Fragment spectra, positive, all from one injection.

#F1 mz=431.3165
pico m/z 81.0700, int. 166 C6H9+
pico m/z 95.0855, int. 148 C7H11+
pico m/z 107.0855, int. 116 C8H11+
pico m/z 109.1012, int. 232 C8H13+
pico m/z 131.0857, int. 105 C10H11+
pico m/z 133.0649, int. 348 C9H9O+
pico m/z 145.1013, int. 186 C11H13+
pico m/z 155.0855, int. 284 C12H11+
pico m/z 157.1012, int. 108 C12H13+
pico m/z 159.1168, int. 111 C12H15+
pico m/z 171.1167, int. 115 C13H15+
pico m/z 173.0961, int. 287 C12H13O+
pico m/z 183.1169, int. 202 C14H15+
pico m/z 209.1326, int. 136 C16H17+
pico m/z 211.1480, int. 135 C16H19+
pico m/z 337.2520, int. 186 C24H33O+
pico m/z 355.2631, int. 102 C24H35O2+
pico m/z 395.2945, int. 451 C27H39O2+
pico m/z 396.2979, int. 149
pico m/z 413.3050, int. 999 C27H41O3+
pico m/z 414.3084, int. 359
pico m/z 431.3195, int. 192 C27H43O4+ precursor
Assignment: The ion is C27H43O4+. (p = 0.99). Observed at 278 s.

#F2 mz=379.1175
pico m/z 107.0491, int. 504 C7H7O+
pico m/z 139.0392, int. 59 C7H7O3+
pico m/z 147.0441, int. 49 C9H7O2+
pico m/z 153.0182, int. 63 C7H5O4+
pico m/z 165.0182, int. 647 C8H5O4+
pico m/z 166.0216, int. 67
pico m/z 181.0495, int. 148 C9H9O4+
pico m/z 183.0290, int. 890 C8H7O5+
pico m/z 184.0323, int. 98
pico m/z 191.0340, int. 58 C10H7O4+
pico m/z 273.0752, int. 503 C15H13O5+
pico m/z 274.0785, int. 95
pico m/z 285.0750, int. 999 C16H13O5+
pico m/z 286.0784, int. 206
pico m/z 287.0909, int. 117 C16H15O5+
Assignment: Ion C22H19O6+, likely [M+H]+ of C22H18O6; structure open. (p = 0.99). Observed at 278 s.
Structure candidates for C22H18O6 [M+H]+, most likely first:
0.13 Phelligrin A, O=C1CC(c2ccc(O)cc2)Oc2cc(O)c(Cc3ccccc3O)c(O)c21
0.04 O=C1CC(c2ccc(O)cc2)Oc2c(Cc3ccccc3O)c(O)cc(O)c21 (in silico)
0.83 none of these

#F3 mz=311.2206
pico m/z 67.0545, int. 338 C5H7+
pico m/z 69.0702, int. 226 C5H9+
pico m/z 71.0858, int. 235 C5H11+
pico m/z 79.0543, int. 185 C6H7+
pico m/z 81.0700, int. 589 C6H9+
pico m/z 83.0856, int. 228 C6H11+
pico m/z 93.0699, int. 412 C7H9+
pico m/z 95.0855, int. 688 C7H11+
pico m/z 97.1013, int. 219 C7H13+
pico m/z 99.0804, int. 224 C6H11O+
pico m/z 105.0699, int. 186 C8H9+
pico m/z 107.0856, int. 294 C8H11+
pico m/z 109.1012, int. 452 C8H13+
pico m/z 119.0856, int. 222 C9H11+
pico m/z 121.1014, int. 286 C9H13+
pico m/z 133.1015, int. 325 C10H13+
pico m/z 135.1170, int. 233 C10H15+
pico m/z 191.0341, int. 245
pico m/z 257.1895, int. 242 C18H25O+
pico m/z 275.1998, int. 579 C18H27O2+
pico m/z 293.2104, int. 999 C18H29O3+
pico m/z 294.2144, int. 227
Assignment: The ion is C18H31O4+. (p = 1.00). Observed at 279 s.

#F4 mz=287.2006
pico m/z 81.0700, int. 175 C6H9+
pico m/z 93.0698, int. 162 C7H9+
pico m/z 95.0854, int. 249 C7H11+
pico m/z 107.0856, int. 186 C8H11+
pico m/z 109.1012, int. 210 C8H13+
pico m/z 119.0856, int. 131 C9H11+
pico m/z 121.1012, int. 186 C9H13+
pico m/z 133.1013, int. 220 C10H13+
pico m/z 135.1169, int. 260 C10H15+
pico m/z 145.1012, int. 136 C11H13+
pico m/z 147.0441, int. 223 C9H7O2+
pico m/z 147.1168, int. 197 C11H15+
pico m/z 149.1325, int. 532 C11H17+
pico m/z 159.1167, int. 220 C12H15+
pico m/z 167.0339, int. 300
pico m/z 171.1167, int. 106 C13H15+
pico m/z 185.1327, int. 176 C14H17+
pico m/z 191.1067, int. 150 C12H15O2+
pico m/z 241.1948, int. 999 C18H25+
pico m/z 242.1982, int. 237
pico m/z 269.1893, int. 266 C19H25O+
pico m/z 287.1996, int. 511 C19H27O2+ precursor
Assignment: The ion is C19H27O2+. (p = 1.00). Observed at 279 s.

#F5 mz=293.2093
pico m/z 67.0545, int. 77 C5H7+
pico m/z 71.0858, int. 76 C5H11+
pico m/z 81.0699, int. 122 C6H9+
pico m/z 83.0856, int. 70 C6H11+
pico m/z 93.0699, int. 109 C7H9+
pico m/z 95.0855, int. 131 C7H11+
pico m/z 99.0804, int. 62 C6H11O+
pico m/z 107.0855, int. 118 C8H11+
pico m/z 119.0857, int. 62 C9H11+
pico m/z 121.1012, int. 80 C9H13+
pico m/z 131.0858, int. 71 C10H11+
pico m/z 133.0650, int. 999 C9H9O+
pico m/z 133.1010, int. 64 C10H13+
pico m/z 145.1013, int. 487 C11H13+
pico m/z 157.1012, int. 320 C12H13+
pico m/z 181.1013, int. 79
pico m/z 195.1172, int. 202 C15H15+
pico m/z 209.1327, int. 108 C16H17+
pico m/z 236.1558, int. 169
pico m/z 251.1790, int. 650
pico m/z 277.2155, int. 97
pico m/z 282.1608, int. 138
Assignment: The ion is C18H29O3+. (p = 1.00). Observed at 279 s.

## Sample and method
Organism: Mus musculus
Acquired on: Q-Exactive
Preparation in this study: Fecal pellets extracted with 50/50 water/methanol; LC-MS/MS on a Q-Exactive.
Dose: 6 weeks
Setting: In chamber
Latitude and longitude as deposited: 32.84 N, 117.26 W
Medium: high-fat diet
Material: feces
Treatment: intermittent hypoxia (IHH)
Extract: 50/50 water/methanol
Time: collection 10
Cage: 6
Genotype: LDLR knockout
Data set: Mouse Fecal Metabolites
